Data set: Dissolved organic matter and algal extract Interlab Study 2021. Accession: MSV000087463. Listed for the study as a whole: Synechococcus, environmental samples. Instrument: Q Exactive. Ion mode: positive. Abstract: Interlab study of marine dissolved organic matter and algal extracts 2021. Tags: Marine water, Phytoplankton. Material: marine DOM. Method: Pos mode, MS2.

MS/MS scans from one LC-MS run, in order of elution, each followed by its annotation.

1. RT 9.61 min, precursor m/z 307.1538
59.050 / 1.00 (C3H7O+)
91.055 / 0.20 (C7H7+)
92.058 / 0.20
57.071 / 0.18 (C4H9+)
307.155 / 0.13 (C17H23O5+ (precursor))
289.180 / 0.12
187.112 / 0.11 (C13H15O+)
247.132 / 0.11
229.123 / 0.10 (C15H17O2+ loss of C2H6O3)
214.244 / 0.09
58.066 / 0.09
275.129 / 0.08 (C16H19O4+ loss of CH4O)
95.086 / 0.08 (C7H11+)
115.112 / 0.08 (C7H15O+)
213.241 / 0.08
215.107 / 0.08 (C14H15O2+ loss of C3H8O3)
107.086 / 0.08 (C8H11+)
145.101 / 0.08
159.117 / 0.08 (C12H15+)
133.102 / 0.08
173.097 / 0.07 (C12H13O+)
109.102 / 0.07 (C8H13+)
119.086 / 0.07 (C9H11+)
109.066 / 0.07 (C7H9O+)
81.071 / 0.07 (C6H9+)
205.123 / 0.07 (C13H17O2+)
261.186 / 0.07
201.128 / 0.07 (C14H17O+)
121.102 / 0.07
289.144 / 0.06 (C17H21O4+ loss of H2O)
123.081 / 0.06
117.092 / 0.06 (C6H13O2+)
233.117 / 0.06
93.071 / 0.06 (C7H9+)
131.086 / 0.06 (C10H11+)
159.081 / 0.06 (C11H11O+)
Call: Composition C17H23O5+; not identified further.

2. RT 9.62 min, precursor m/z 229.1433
133.102 / 1.00
215.128 / 0.90 (C11H19O4+ loss of CH2)
151.112 / 0.59 (C10H15O+ loss of C2H6O3)
109.102 / 0.40 (C8H13+)
179.107 / 0.34 (C11H15O2+ loss of CH6O2)
95.086 / 0.28 (C7H11+)
161.096 / 0.24 (C11H13O+ loss of CH8O3)
81.071 / 0.20 (C6H9+)
91.055 / 0.17 (C7H7+)
67.055 / 0.16 (C5H7+)
130.159 / 0.15
107.086 / 0.14 (C8H11+)
57.071 / 0.12 (C4H9+)
83.086 / 0.12 (C6H11+)
123.117 / 0.11 (C9H15+)
69.071 / 0.11 (C5H9+)
105.071 / 0.11 (C8H9+)
119.086 / 0.11 (C9H11+)
57.035 / 0.11 (C3H5O+)
175.149 / 0.10
197.118 / 0.10 (C11H17O3+ loss of CH4O)
99.045 / 0.10 (C5H7O2+)
93.071 / 0.09 (C7H9+)
97.102 / 0.09 (C7H13+)
216.132 / 0.08
134.105 / 0.08
71.087 / 0.07 (C5H11+)
137.096 / 0.07 (C9H13O+ loss of C3H8O3)
147.117 / 0.07 (C11H15+ loss of CH6O4)
121.102 / 0.07
169.086 / 0.07 (C9H13O3+ loss of C3H8O)
193.123 / 0.07 (C12H17O2+ loss of 2 H2O)
71.050 / 0.07 (C4H7O+)
85.066 / 0.06 (C5H9O+)
55.055 / 0.06 (C4H7+)
109.065 / 0.06 (C7H9O+)
Call: C12H21O4+; most likely C12H20O4 as [M+H]+. No structure assigned.

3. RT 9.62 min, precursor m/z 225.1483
225.149 / 1.00 (C13H21O3+ (precursor))
193.123 / 0.39 (C12H17O2+ loss of CH4O)
165.128 / 0.31 (C11H17O+ loss of C2H4O2)
147.117 / 0.27 (C11H15+ loss of C2H6O3)
149.097 / 0.23 (C10H13O+ loss of C3H8O2)
165.092 / 0.16 (C10H13O2+ loss of C3H8O)
95.086 / 0.16 (C7H11+)
109.066 / 0.15 (C7H9O+)
123.081 / 0.15
81.071 / 0.13 (C6H9+)
151.076 / 0.11 (C9H11O2+ loss of C4H10O)
109.102 / 0.11 (C8H13+)
71.050 / 0.11 (C4H7O+)
119.086 / 0.11 (C9H11+)
105.071 / 0.10 (C8H9+)
121.102 / 0.10
107.086 / 0.10 (C8H11+)
137.096 / 0.09 (C9H13O+ loss of C4H8O2)
133.102 / 0.09
93.071 / 0.08 (C7H9+)
175.112 / 0.08 (C12H15O+ loss of CH6O2)
151.112 / 0.08 (C10H15O+ loss of C3H6O2)
207.138 / 0.07 (C13H19O2+ loss of H2O)
69.071 / 0.07 (C5H9+)
123.117 / 0.06 (C9H15+)
97.066 / 0.06 (C6H9O+)
193.087 / 0.06
57.071 / 0.05 (C4H9+)
67.055 / 0.05 (C5H7+)
79.055 / 0.05 (C6H7+)
91.055 / 0.05 (C7H7+)
83.086 / 0.05 (C6H11+)
95.050 / 0.05 (C6H7O+)
180.175 / 0.05
147.081 / 0.05 (C10H11O+ loss of C3H10O2)
57.035 / 0.04 (C3H5O+)
Call: Composition C13H21O3+; not identified further.
